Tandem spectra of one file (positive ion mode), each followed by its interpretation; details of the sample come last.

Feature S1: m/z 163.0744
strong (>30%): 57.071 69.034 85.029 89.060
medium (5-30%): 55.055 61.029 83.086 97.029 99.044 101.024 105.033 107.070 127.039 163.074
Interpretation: The ion is C10H11O2+. Possibly formed in the source. Observed at 1.5 min.
Peaks: 55.055 = C4H7+; 61.029 = C2H5O2+; 69.034 = C4H5O+ (loss of C6H6O); 85.029 = C4H5O2+ (loss of C6H6); 97.029 = C5H5O2+ (loss of C5H6); 99.044 = C5H7O2+ (loss of C5H4); 105.033 = C7H5O+ (loss of C3H6O); 163.074 = precursor

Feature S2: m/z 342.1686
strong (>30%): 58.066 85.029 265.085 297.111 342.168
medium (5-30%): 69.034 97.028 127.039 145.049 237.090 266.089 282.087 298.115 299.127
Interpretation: C20H24NO4, [M]+: Magnoflorine or an isomer (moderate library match). COc1ccc2c(c1O)-c1c(O)c(OC)cc3c1C(C2)[N+](C)(C)CC3. Observed at 1.6 min.
Peaks: 58.066 = C3H8N+; 237.090 = C16H13O2+; 265.085 = C17H13O3+ (loss of C3H11NO); 282.087 = C17H14O4+•; 297.111 = C18H17O4+ (loss of C2H7N); 299.127 = C18H19O4+ (loss of C2H5N); 342.168 = precursor

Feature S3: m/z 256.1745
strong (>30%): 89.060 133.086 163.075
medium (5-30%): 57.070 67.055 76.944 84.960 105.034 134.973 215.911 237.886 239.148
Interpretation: Ion C10H26NO6+, likely [M+NH4]+ of C10H22O6; structure open. Class: Organooxygen compounds. Observed at 2.4 min.
Peaks: 57.070 = C4H9+; 67.055 = C5H7+; 89.060 = C4H9O2+; 105.034 = C7H5O+; 133.086 = C6H13O3+; 239.148 = C10H23O6+ (loss of NH3)
Ranked candidates for C10H22O6 [M+NH4]+: pentaethylene glycol, OCCOCCOCCOCCOCCO: 30%; none of these: 70%

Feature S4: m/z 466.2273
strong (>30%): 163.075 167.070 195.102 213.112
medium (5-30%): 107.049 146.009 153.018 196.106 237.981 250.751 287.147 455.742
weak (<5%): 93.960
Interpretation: Ion C20H36NO11+, likely [M+NH4]+ of C20H32O11; structure open. Observed at 7.2 min.
Peaks: 107.049 = C7H7O+; 153.018 = C7H5O4+; 163.075 = C10H11O2+; 167.070 = C9H11O3+; 195.102 = C11H15O3+; 213.112 = C11H17O4+; 287.147 = C14H23O6+
Ranked candidates for C20H32O11 [M+NH4]+: COc1cc(CCCO)cc(OC)c1OC(CO)COC1OC(CO)C(O)C(O)C1O (in silico): 14%; COc1cc(OC(CO)COC2OC(CO)C(O)C(O)C2O)c(OC)cc1CCCO: 6%; none of these: 80%

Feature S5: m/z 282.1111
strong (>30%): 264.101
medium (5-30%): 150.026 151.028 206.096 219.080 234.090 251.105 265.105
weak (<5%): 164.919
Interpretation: Ion C17H16NO3+, likely [M+H]+ of C17H15NO3; structure open. Observed at 7.3 min.
Peaks: 206.096 = C15H12N+ (loss of C2H4O3); 219.080 = C16H11O+ (loss of CH5NO2); 234.090 = C16H12NO+ (loss of CH4O2); 264.101 = C17H14NO2+ (loss of H2O)
Ranked candidates for C17H15NO3 [M+H]+: Noroliveroline, OC1c2ccccc2-c2c3c(cc4c2C1NCC4)OCO3: 22%; ON1CCc2cc3c(c4c2C1Cc1ccccc1-4)OCO3 (in silico): 7%; CC1(O)c2ccccc2C2NC(=O)OC2c2ccccc21: 6%; OC(c1ccccc1)C1NC=Cc2cc3c(cc21)OCO3 (in silico): 3%; none of these: 62%

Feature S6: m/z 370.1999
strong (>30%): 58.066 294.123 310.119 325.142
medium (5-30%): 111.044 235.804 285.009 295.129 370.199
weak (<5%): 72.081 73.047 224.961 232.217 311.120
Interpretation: The ion is C22H28NO4+. Observed at 7.4 min.
Peaks: 58.066 = C3H8N+; 72.081 = C4H10N+; 111.044 = C6H7O2+; 294.123 = C19H18O3+•; 310.119 = C19H18O4+•; 325.142 = C20H21O4+ (loss of C2H7N); 370.199 = precursor

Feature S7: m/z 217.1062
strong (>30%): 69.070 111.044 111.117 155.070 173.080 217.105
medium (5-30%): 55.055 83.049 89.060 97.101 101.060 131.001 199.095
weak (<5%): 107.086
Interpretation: Formula only (level 4): C9H14N4O, [M+Na]+. Observed at 7.5 min.
Peaks: 55.055 = C4H7+; 69.070 = C5H9+; 83.049 = C5H7O+; 97.101 = C7H13+; 173.080 = C7H10N4Na+ (loss of C2H4O); 199.095 = C9H12N4Na+ (loss of H2O); 217.105 = precursor

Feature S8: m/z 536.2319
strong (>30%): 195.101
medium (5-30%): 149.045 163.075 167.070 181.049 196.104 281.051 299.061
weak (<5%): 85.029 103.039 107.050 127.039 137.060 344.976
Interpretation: Ion C23H38NO13+, likely [M+NH4]+ of C23H34O13; structure open. Observed at 7.5 min.
Peaks: 149.045 = C5H9O5+; 163.075 = C10H11O2+; 167.070 = C9H11O3+; 181.049 = C9H9O4+; 195.101 = C11H15O3+; 281.051 = C9H13O10+; 299.061 = C9H15O11+

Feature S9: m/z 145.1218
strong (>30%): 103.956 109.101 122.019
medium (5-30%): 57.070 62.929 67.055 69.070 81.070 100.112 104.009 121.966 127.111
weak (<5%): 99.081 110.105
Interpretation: Ion C8H17O2+, likely [M+H]+ of C8H16O2; structure open. Observed at 7.6 min.
Peaks: 57.070 = C4H9+ (loss of C4H8O2); 67.055 = C5H7+ (loss of C3H10O2); 69.070 = C5H9+ (loss of C3H8O2); 81.070 = C6H9+ (loss of C2H8O2); 109.101 = C8H13+ (loss of 2 H2O); 127.111 = C8H15O+ (loss of H2O)

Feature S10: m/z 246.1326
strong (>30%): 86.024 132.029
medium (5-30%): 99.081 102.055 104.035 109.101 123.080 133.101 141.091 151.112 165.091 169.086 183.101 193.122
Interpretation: Ion C11H20NO5+, likely [M+H]+ of C11H19NO5; structure open. Observed at 7.6 min.
Peaks: 86.024 = C3H4NO2+; 99.081 = C6H11O+; 102.055 = C4H8NO2+; 104.035 = C3H6NO3+; 109.101 = C8H13+; 123.080 = C8H11O+; 132.029 = C4H6NO4+; 133.101 = C10H13+; 141.091 = C8H13O2+; 151.112 = C10H15O+ (loss of CH5NO4); 165.091 = C10H13O2+ (loss of CH7NO3); 169.086 = C9H13O3+ (loss of C2H7NO2); 183.101 = C10H15O3+ (loss of CH5NO2)
Ranked candidates for C11H19NO5 [M+H]+: CCCCCC(=O)CC(NCC(=O)O)C(=O)O (in silico): 11%; none of these: 89%

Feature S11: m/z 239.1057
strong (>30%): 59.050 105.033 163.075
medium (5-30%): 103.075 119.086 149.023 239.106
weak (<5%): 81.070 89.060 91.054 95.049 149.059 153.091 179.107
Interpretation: Tentative composition C16H15O2+. Observed at 7.6 min.
Peaks: 59.050 = C3H7O+; 91.054 = C7H7+; 105.033 = C7H5O+; 119.086 = C9H11+; 163.075 = C10H11O2+ (loss of C6H4); 239.106 = precursor

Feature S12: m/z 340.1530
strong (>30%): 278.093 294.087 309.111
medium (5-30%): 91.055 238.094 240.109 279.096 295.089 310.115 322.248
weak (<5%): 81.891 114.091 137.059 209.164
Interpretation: The ion is C20H22NO4+. Observed at 7.6 min.
Peaks: 91.055 = C7H7+; 278.093 = C18H14O3+•; 294.087 = C18H14O4+•; 309.111 = C19H17O4+ (loss of CH5N)

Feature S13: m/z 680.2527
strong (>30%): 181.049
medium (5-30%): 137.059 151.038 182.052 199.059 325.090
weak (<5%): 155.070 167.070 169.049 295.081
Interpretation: Ion C32H42NO15+, likely [M+NH4]+ of C32H38O15; structure open. Observed at 7.7 min.
Peaks: 137.059 = C8H9O2+; 151.038 = C8H7O3+; 155.070 = C8H11O3+; 181.049 = C9H9O4+; 199.059 = C9H11O5+; 325.090 = C15H17O8+

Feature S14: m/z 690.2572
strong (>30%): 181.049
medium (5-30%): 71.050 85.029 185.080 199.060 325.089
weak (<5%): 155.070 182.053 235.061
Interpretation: Ion C30H44NO17+, likely [M+NH4]+ of C30H40O17; structure open. Observed at 7.7 min.
Peaks: 71.050 = C4H7O+; 85.029 = C4H5O2+; 181.049 = C9H9O4+; 185.080 = C9H13O4+; 199.060 = C9H11O5+
Ranked candidates for C30H40O17 [M+NH4]+: COc1cc(OC)c(OC2OC(COC(=O)c3cc(OC)c(OC4OC(C)C(O)C(O)C4O)c(OC)c3)C(O)C(O)C2O)c(OC)c1 (in silico): 7%; COc1cc(OC2OC(COC(=O)c3cc(OC)c(OC4OC(C)C(O)C(O)C4O)c(OC)c3)C(O)C(O)C2O)cc(OC)c1OC (in silico): 6%; none of these: 87%

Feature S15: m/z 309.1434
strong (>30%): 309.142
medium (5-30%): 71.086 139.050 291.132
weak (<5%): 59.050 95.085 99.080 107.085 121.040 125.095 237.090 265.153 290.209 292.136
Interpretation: Ion C15H21N2O5+, likely [M+H]+ of C15H20N2O5; structure open. Observed at 7.8 min.
Peaks: 59.050 = C3H7O+; 71.086 = C5H11+; 99.080 = C6H11O+; 121.040 = C6H5N2O+; 139.050 = C6H7N2O2+; 265.153 = C14H21N2O3+ (loss of CO2); 291.132 = C15H19N2O4+ (loss of H2O); 309.142 = precursor

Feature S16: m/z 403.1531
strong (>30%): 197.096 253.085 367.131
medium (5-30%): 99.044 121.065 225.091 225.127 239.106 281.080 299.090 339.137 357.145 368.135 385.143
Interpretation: Tentative composition C25H23O5+. Observed at 7.8 min.
Peaks: 99.044 = C5H7O2+; 121.065 = C8H9O+; 197.096 = C14H13O+; 225.091 = C15H13O2+; 225.127 = C16H17O+; 239.106 = C16H15O2+; 253.085 = C16H13O3+; 281.080 = C17H13O4+; 299.090 = C17H15O5+; 339.137 = C24H19O2+ (loss of CH2O2 + H2O); 367.131 = C25H19O3+ (loss of 2 H2O); 385.143 = C25H21O4+ (loss of H2O)

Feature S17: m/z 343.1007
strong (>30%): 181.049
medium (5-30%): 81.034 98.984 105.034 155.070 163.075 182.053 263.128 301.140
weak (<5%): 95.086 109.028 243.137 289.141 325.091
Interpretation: The ion is C15H19O9+. Observed at 8.0 min.
Peaks: 81.034 = C5H5O+; 95.086 = C7H11+; 105.034 = C7H5O+; 109.028 = C6H5O2+; 155.070 = C8H11O3+; 163.075 = C10H11O2+; 181.049 = C9H9O4+; 325.091 = C15H17O8+ (loss of H2O)

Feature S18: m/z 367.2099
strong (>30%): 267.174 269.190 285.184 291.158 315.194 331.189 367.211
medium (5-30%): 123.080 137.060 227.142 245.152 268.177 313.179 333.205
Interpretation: The ion is C20H31O6+. Observed at 8.1 min.
Peaks: 123.080 = C8H11O+; 137.060 = C8H9O2+; 245.152 = C16H21O2+; 267.174 = C19H23O+; 269.190 = C19H25O+ (loss of CH6O5); 285.184 = C19H25O2+ (loss of CH6O4); 291.158 = C17H23O4+ (loss of C3H8O2); 313.179 = C20H25O3+ (loss of 3 H2O); 331.189 = C20H27O4+ (loss of 2 H2O); 367.211 = precursor

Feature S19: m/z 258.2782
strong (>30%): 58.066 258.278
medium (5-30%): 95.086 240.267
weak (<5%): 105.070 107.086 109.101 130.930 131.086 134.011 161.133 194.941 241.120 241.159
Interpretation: The ion is C16H36NO+. Observed at 8.3 min.
Peaks: 58.066 = C3H8N+; 95.086 = C7H11+; 109.101 = C8H13+; 240.267 = C16H34N+ (loss of H2O); 258.278 = precursor

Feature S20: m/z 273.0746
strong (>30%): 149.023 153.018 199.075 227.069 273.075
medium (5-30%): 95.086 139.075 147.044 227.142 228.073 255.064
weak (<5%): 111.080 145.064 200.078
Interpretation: Level 3: C15H12O5 | [M+H]+ | Pinobanksin or isomer | c1(O)cc(O)cc2c1C(=O)C(O)C(c1ccccc1)O2 Ambiguous: O=C1C(O)c2c(O)cc(O)cc2OC1c1ccccc1 fits too. Observed at 8.6 min.
Peaks: 149.023 = C8H5O3+; 153.018 = C7H5O4+; 199.075 = C13H11O2+ (loss of C2H2O3); 227.069 = C14H11O3+ (loss of CH2O2); 255.064 = C15H11O4+ (loss of H2O); 273.075 = precursor

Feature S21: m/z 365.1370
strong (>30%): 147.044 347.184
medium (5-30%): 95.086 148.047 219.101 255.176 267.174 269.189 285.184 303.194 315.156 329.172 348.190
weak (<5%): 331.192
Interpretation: The ion is C20H22NaO5+. Another ion of the same compound would help confirm this. Observed at 8.9 min.
Peaks: 95.086 = C7H11+; 147.044 = C9H7O2+; 219.101 = C13H15O3+

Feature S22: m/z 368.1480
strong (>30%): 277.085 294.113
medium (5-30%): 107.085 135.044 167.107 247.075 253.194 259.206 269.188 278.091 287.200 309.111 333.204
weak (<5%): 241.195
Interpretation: Ion C21H22NO5+, likely [M+H]+ of C21H21NO5; structure open. Observed at 8.9 min.
Peaks: 107.085 = C8H11+; 135.044 = C8H7O2+; 167.107 = C10H15O2+; 247.075 = C17H11O2+; 277.085 = C18H13O3+ (loss of C3H9NO2); 294.113 = C18H16NO3+ (loss of C3H6O2); 309.111 = C19H17O4+ (loss of C2H5NO)

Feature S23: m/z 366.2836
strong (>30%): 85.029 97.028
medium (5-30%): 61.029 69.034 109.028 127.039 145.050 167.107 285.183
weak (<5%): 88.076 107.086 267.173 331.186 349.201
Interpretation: Ion C18H40NO6+, likely [M+NH4]+ of C18H36O6; structure open. Observed at 8.9 min.
Peaks: 61.029 = C2H5O2+; 69.034 = C4H5O+; 85.029 = C4H5O2+; 97.028 = C5H5O2+; 109.028 = C6H5O2+; 127.039 = C6H7O3+; 145.050 = C6H9O4+; 167.107 = C10H15O2+
Ranked candidates for C18H36O6 [M+NH4]+: Lauryl glucoside, CCCCCCCCCCCCOC1OC(CO)C(O)C(O)C1O: 25%; none of these: 75%

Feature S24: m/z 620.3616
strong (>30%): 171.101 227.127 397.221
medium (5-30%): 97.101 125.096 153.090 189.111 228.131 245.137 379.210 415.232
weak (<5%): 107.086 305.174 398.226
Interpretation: Tentative composition C30H54NO12+. Observed at 9.0 min.
Peaks: 97.101 = C7H13+; 107.086 = C8H11+; 125.096 = C8H13O+; 153.090 = C9H13O2+; 171.101 = C9H15O3+; 189.111 = C9H17O4+; 227.127 = C12H19O4+; 245.137 = C12H21O5+; 397.221 = C21H33O7+; 415.232 = C21H35O8+

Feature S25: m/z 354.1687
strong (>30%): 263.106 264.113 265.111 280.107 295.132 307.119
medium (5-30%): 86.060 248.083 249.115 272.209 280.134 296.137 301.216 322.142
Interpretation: The ion is C21H24NO4+. Class: Aporphines. Observed at 9.1 min.
Peaks: 86.060 = C4H8NO+; 249.115 = C17H15NO+•; 263.106 = C18H15O2+ (loss of C3H9NO2); 264.113 = C18H16O2+•; 280.134 = C18H18NO2+ (loss of C3H6O2); 295.132 = C19H19O3+ (loss of C2H5NO); 307.119 = C19H17NO3+•; 322.142 = C20H20NO3+ (loss of CH4O)

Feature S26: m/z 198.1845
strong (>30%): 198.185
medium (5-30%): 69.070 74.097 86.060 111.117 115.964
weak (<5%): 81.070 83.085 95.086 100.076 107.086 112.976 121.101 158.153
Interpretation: The ion is C12H24NO+. Observed at 9.1 min.
Peaks: 69.070 = C5H9+; 74.097 = C4H12N+; 81.070 = C6H9+; 83.085 = C6H11+; 86.060 = C4H8NO+; 95.086 = C7H11+; 100.076 = C5H10NO+ (loss of C7H14); 107.086 = C8H11+ (loss of C4H13NO); 111.117 = C8H15+ (loss of C4H9NO); 121.101 = C9H13+ (loss of C3H11NO); 158.153 = C9H20NO+ (loss of C3H4); 198.185 = precursor

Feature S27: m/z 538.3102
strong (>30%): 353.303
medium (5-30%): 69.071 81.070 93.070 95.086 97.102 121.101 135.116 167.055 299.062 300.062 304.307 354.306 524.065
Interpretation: The ion is C25H49NO9P+. Observed at 9.4 min.
Peaks: 69.071 = C5H9+; 81.070 = C6H9+; 93.070 = C7H9+; 95.086 = C7H11+; 97.102 = C7H13+; 121.101 = C9H13+; 135.116 = C10H15+; 167.055 = C5H11O6+; 353.303 = C22H41O3+

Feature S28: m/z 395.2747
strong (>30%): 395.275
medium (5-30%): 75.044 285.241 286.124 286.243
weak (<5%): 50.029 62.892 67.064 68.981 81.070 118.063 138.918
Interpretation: Ion C21H40NaO5+, likely [M+Na]+ of C21H40O5; structure open. Another ion of the same compound would help confirm this. Observed at 9.8 min.
Peaks: 75.044 = C3H7O2+; 81.070 = C6H9+; 285.241 = C17H33O3+; 395.275 = precursor

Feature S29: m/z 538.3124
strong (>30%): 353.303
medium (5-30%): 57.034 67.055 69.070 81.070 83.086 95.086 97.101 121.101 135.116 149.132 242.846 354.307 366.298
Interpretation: The ion is C25H49NO9P+. Class: Glycerophospholipids. Observed at 9.9 min.
Peaks: 57.034 = C3H5O+; 67.055 = C5H7+; 69.070 = C5H9+; 81.070 = C6H9+; 83.086 = C6H11+; 95.086 = C7H11+; 97.101 = C7H13+; 121.101 = C9H13+; 135.116 = C10H15+; 149.132 = C11H17+; 353.303 = C22H41O3+; 366.298 = C22H40NO3+

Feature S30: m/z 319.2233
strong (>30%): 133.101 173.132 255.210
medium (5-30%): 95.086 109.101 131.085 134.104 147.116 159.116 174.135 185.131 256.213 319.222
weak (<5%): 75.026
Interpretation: The ion is C18H32NaO3+. Another ion of the same compound would help confirm this. Observed at 10.3 min.
Peaks: 95.086 = C7H11+; 109.101 = C8H13+; 131.085 = C10H11+; 133.101 = C10H13+; 147.116 = C11H15+; 159.116 = C12H15+; 173.132 = C13H17+; 319.222 = precursor

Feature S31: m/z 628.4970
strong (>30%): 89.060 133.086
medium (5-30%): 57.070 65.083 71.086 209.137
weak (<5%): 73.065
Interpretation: Ion C32H70NO10+, likely [M+NH4]+ of C32H66O10; structure open. Observed at 10.9 min.
Peaks: 57.070 = C4H9+; 71.086 = C5H11+; 89.060 = C4H9O2+; 133.086 = C6H13O3+; 209.137 = C9H21O5+
Ranked candidates for C32H66O10 [M+NH4]+: CCCCCCCCCCCCCCOCCOCCOCCOCCOCCOCCOCCOCCOCCO: 50%; none of these: 50%

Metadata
Listed for the study as a whole: Bacteria, Fungi
MS platform: Q Exactive Plus
Study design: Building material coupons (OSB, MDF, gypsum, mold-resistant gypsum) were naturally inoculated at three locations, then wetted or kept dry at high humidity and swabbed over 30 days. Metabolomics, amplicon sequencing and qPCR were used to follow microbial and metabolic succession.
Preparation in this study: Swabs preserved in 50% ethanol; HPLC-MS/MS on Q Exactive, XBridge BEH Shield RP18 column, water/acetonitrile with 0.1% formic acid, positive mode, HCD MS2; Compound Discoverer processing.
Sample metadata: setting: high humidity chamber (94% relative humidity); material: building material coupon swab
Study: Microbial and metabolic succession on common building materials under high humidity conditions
Keywords: metabolomics, built environment
Repository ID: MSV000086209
